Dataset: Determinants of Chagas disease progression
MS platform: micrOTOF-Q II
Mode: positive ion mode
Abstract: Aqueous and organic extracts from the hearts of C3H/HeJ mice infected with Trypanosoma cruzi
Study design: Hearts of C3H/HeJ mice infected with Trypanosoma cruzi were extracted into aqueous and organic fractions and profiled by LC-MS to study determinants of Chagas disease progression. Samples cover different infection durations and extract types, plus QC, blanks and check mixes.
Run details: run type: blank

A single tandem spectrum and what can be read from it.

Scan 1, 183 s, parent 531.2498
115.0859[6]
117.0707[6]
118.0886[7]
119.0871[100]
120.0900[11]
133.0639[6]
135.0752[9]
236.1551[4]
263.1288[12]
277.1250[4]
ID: C32H33F2N2O3+ fits the precursor and fragments; [M+H]+ of C32H32F2N2O3. Structure not assigned.
Peaks:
  m/z 115.0859 C5H11N2O+
  m/z 133.0639 C9H9O+
  m/z 135.0752 C4H11N2O3+
